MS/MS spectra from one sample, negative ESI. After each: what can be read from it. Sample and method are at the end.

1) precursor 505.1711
59.014:100[C2H3O2-] 73.029:56[C3H5O2-] 101.024:56[C4H5O3-] 71.014:45[C3H3O2-] 113.024:24[C5H5O3-] 83.014:17[C4H3O2-] 239.108:15[C16H15O2-] 85.029:13[C4H5O2-] 133.029:11[C8H5O2-] 161.046:11[C6H9O5-] 89.024:9[C3H5O3-] 149.045:5[C5H9O5-] 143.035:5[C6H7O4-] 99.009:4 375.240:4 119.035:3 131.035:3 125.024:3 55.019:3 93.071:3 57.034:2 93.035:2 137.024:2 87.009:2 111.009:2 72.993:2 75.009:2 203.057:2
Interpretation: Ion formula probably C25H29O11-. Energy setting: 27.5.

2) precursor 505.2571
277.217:100[C18H29O2-] 505.257:83[precursor] 152.996:44[C3H6O5P-] 78.959:27[O3P-] 227.032:6[C6H12O7P-] 278.220:5 171.007:2 96.970:2
Interpretation: Lipid: LPG 18:3 (C24H43O9P, [M-H]-). Energy setting: 27.5.

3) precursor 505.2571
277.217:100[C18H29O2-] 505.257:43[precursor] 152.996:19[C3H6O5P-] 78.959:12[O3P-] 278.220:5 227.032:3
Interpretation: Lipid: LPG 18:3 (C24H43O9P, [M-H]-). Energy setting: 27.5.

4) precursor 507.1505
255.030:100 151.040:56[C8H7O3-] 303.087:51[C16H15O6-] 179.035:47[C9H7O4-] 285.077:39[C16H13O5-] 270.053:34[C15H10O5-•] 123.045:27[C7H7O2-] 108.022:23[C6H4O2-•] 59.014:11[C2H3O2-] 507.150:9[precursor] 71.014:7[C3H3O2-] 101.024:6[C4H5O3-] 73.029:6[C3H5O2-] 447.128:5[C22H23O10- (loss of C2H4O2)] 183.139:5[C11H19O2-] 113.024:4[C5H5O3-] 256.034:4 136.016:4 167.035:3 85.029:2 286.080:2 304.090:2 89.025:2 163.004:2 96.960:2
Interpretation: Likely formula C24H28O12 ([M-H]-, ion C24H27O12-). Energy setting: 27.5.

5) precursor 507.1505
255.030:100 303.087:59[C16H15O6-] 151.040:55[C8H7O3-] 179.035:52[C9H7O4-] 285.077:42[C16H13O5-] 270.053:34[C15H10O5-•] 123.045:25[C7H7O2-] 108.022:25[C6H4O2-•] 507.151:10[precursor] 59.014:6[C2H3O2-] 256.033:4 101.024:4 136.016:4 73.029:3 304.091:3 167.034:3 71.014:2 269.045:2 286.080:2
Interpretation: Likely formula C24H28O12 ([M-H]-, ion C24H27O12-). Energy setting: 27.5.

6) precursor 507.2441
59.014:100[C2H3O2-] 101.024:3 447.225:3 73.030:3 71.014:3 175.025:2
Interpretation: The ion is C23H39O12-. Energy setting: 27.5.

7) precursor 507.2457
507.242:100[precursor] 183.139:57[C11H19O2-] 59.014:22[C2H3O2-] 71.014:16[C3H3O2-] 165.128:16[C11H17O-] 125.024:14[C6H5O3-] 101.024:11[C4H5O3-] 89.024:10[C3H5O3-] 197.155:10[C12H21O2-] 297.118:8[C11H21O9-] 135.066:7[C5H11O4-] 227.129:7[C12H19O4-] 85.029:6[C4H5O2-] 113.024:5[C5H5O3-] 73.029:5[C3H5O2-] 119.035:5[C4H7O4-] 126.028:5 57.034:5[C3H5O-] 303.078:5 161.045:4[C6H9O5-] 83.014:3[C4H3O2-] 302.075:3 127.029:2 301.071:2 151.040:2[C8H7O3-] 111.082:2 61.988:2 184.142:2 209.117:2 225.149:2 465.268:2 117.056:2 149.025:2 95.014:1 99.009:1 345.086:1
Interpretation: Likely formula C23H40O12 ([M-H]-, ion C23H39O12-). Energy setting: 27.5.

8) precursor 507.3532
507.353:100[precursor] 71.014:20[C3H3O2-] 101.024:18[C4H5O3-] 85.029:14[C4H5O2-] 59.014:11[C2H3O2-] 73.029:9[C3H5O2-] 113.024:8[C5H5O3-] 83.014:6[C4H3O2-] 345.301:6[C20H41O4- (loss of C6H10O5)] 99.009:4[C4H3O3-] 161.046:4[C6H9O5-] 57.034:4[C3H5O-] 111.009:3[C5H3O3-] 55.019:2[C3H3O-] 213.186:2[C13H25O2-] 95.014:2[C5H3O2-] 159.030:2[C6H7O5-] 87.009:1[C3H3O3-] 299.259:1[C18H35O3-] 359.280:1[C20H39O5- (loss of C6H12O4)] 72.993:1[C2HO3-] 129.019:1[C5H5O4-] 89.024:1[C3H5O3-] 86.001:1 58.006:1 61.988:1 125.024:1 69.034:1 75.009:1
Interpretation: Likely formula C26H52O9 ([M-H]-, ion C26H51O9-). Energy setting: 27.5.

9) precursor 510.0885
327.051:100[C17H11O7- (loss of C4H9NO7)] 447.093:90 357.061:26[C18H13O8- (loss of C3H7NO6)] 299.055:19[C16H11O6-] 297.040:15[C16H9O6-] 133.029:9[C8H5O2-] 298.048:9 284.032:8 285.041:7[C15H9O6-] 448.096:5 61.988:5 328.053:4 339.050:4 175.040:3 311.056:3 163.040:2 191.035:2
Interpretation: Ion formula probably C21H20NO14-. Energy setting: 27.5.

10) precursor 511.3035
283.264:100[C18H35O2-] 511.303:69[precursor] 152.996:29[C3H6O5P-] 78.959:16[O3P-] 284.267:5 227.032:5[C6H12O7P-]
Interpretation: lysophosphatidylglycerol; LPG 18:0; C24H49O9P; [M-H]-. Branching and the place of the chain on the backbone are not determined. Energy setting: 27.5.

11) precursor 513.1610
57.034:100[C3H5O-] 99.045:94[C5H7O2-] 59.014:83[C2H3O2-] 125.024:42[C6H5O3-] 101.024:27[C4H5O3-] 73.029:11[C3H5O2-] 71.014:9[C3H3O2-] 143.035:5[C6H7O4-] 113.024:4[C5H5O3-] 83.014:4[C4H3O2-] 161.046:4 61.988:3 81.034:2 89.024:2 203.055:2 85.029:2
Interpretation: Likely formula C23H30O13 ([M-H]-, ion C23H29O13-). Energy setting: 27.5.

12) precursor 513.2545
453.234:100[C20H37O11- (loss of C2H4O2)] 61.988:60 59.014:54[C2H3O2-] 101.024:32[C4H5O3-] 71.014:28[C3H3O2-] 89.024:19[C3H5O3-] 113.025:12[C5H5O3-] 85.029:10[C4H5O2-] 73.029:9[C3H5O2-] 119.035:8[C4H7O4-] 291.181:7[C14H27O6-] 83.014:6[C4H3O2-] 454.237:6 99.009:5[C4H3O3-] 88.988:4 143.035:4 161.045:4 179.056:3 95.014:3 57.034:3 87.009:2 97.029:2 288.144:2
Interpretation: The ion is C22H41O13-. Energy setting: 27.5.

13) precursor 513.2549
453.234:100[C20H37O11- (loss of C2H4O2)] 61.988:52 59.014:48[C2H3O2-] 101.024:27[C4H5O3-] 71.014:25[C3H3O2-] 89.024:14[C3H5O3-] 113.024:11[C5H5O3-] 85.029:9[C4H5O2-] 73.029:8[C3H5O2-] 119.035:7[C4H7O4-] 291.180:7 83.014:6[C4H3O2-] 454.238:5 143.035:4[C6H7O4-] 99.009:4 185.045:3 161.045:3 179.056:2 72.993:2
Interpretation: The ion is C22H41O13-. Energy setting: 27.5.

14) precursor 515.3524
339.232:100[C23H31O2- (loss of C12H16O)] 515.352:81[precursor] 163.113:31[C11H15O-] 351.232:7[C24H31O2- (loss of C11H16O)] 283.170:6[C19H23O2-] 340.236:6 282.162:4 177.128:4 208.110:4
Interpretation: Likely formula C35H48O3 ([M-H]-, ion C35H47O3-). Energy setting: 27.5.

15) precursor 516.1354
61.988:100 121.030:62[C7H5O2-] 59.014:12[C2H3O2-] 71.014:2
Interpretation: The ion is best explained as C21H26NO14-. Energy setting: 27.5.

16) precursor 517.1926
517.192:100[precursor] 267.072:59[C9H15O9-] 59.014:48[C2H3O2-] 113.024:31[C5H5O3-] 71.014:21[C3H3O2-] 85.029:20[C4H5O2-] 311.056:15 249.061:12[C9H13O8-] 75.009:11[C2H3O3-] 87.009:9[C3H3O3-] 89.024:8[C3H5O3-] 283.061:8[C16H11O5-] 99.009:7[C4H3O3-] 269.045:6[C15H9O5-] 473.109:6 101.024:5[C4H5O3-] 95.014:5[C5H3O2-] 241.050:4 72.993:3[C2HO3-] 57.034:3[C3H5O-] 73.029:3[C3H5O2-] 175.024:3[C6H7O6-] 187.113:3[C13H15O-] 103.004:2[C3H3O4-] 457.172:2[C21H29O11- (loss of C2H4O2)] 237.076:2 61.988:2 205.124:2 116.929:2 117.020:2 149.046:2 499.183:2 161.046:2 207.050:2 323.057:2 96.960:2
Interpretation: The ion is C23H33O13-. Energy setting: 27.5.

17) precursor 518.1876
61.988:100 59.014:67[C2H3O2-] 207.139:20[C13H19O2-] 71.014:10[C3H3O2-] 203.056:8[C8H11O6-] 253.050:7[C15H9O4-] 57.034:3 101.024:3 73.029:2 192.115:2
Interpretation: Ion formula probably C22H32NO13-. Energy setting: 27.5.

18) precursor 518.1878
61.988:100 59.014:59[C2H3O2-] 101.024:16[C4H5O3-] 71.014:12[C3H3O2-] 73.029:11[C3H5O2-] 113.024:7[C5H5O3-] 161.045:6[C6H9O5-] 83.014:5[C4H3O2-] 89.024:5[C3H5O3-] 119.035:3 149.045:3 137.097:3 85.030:3 221.067:2 271.061:2
Interpretation: Ion formula probably C22H32NO13-. Energy setting: 27.5.

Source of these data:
Study organism: Erythrina variegata
MS platform: Q Exactive
Study: Reference metabolome of Erythrina variegata, several tissues, redundant spectra removed
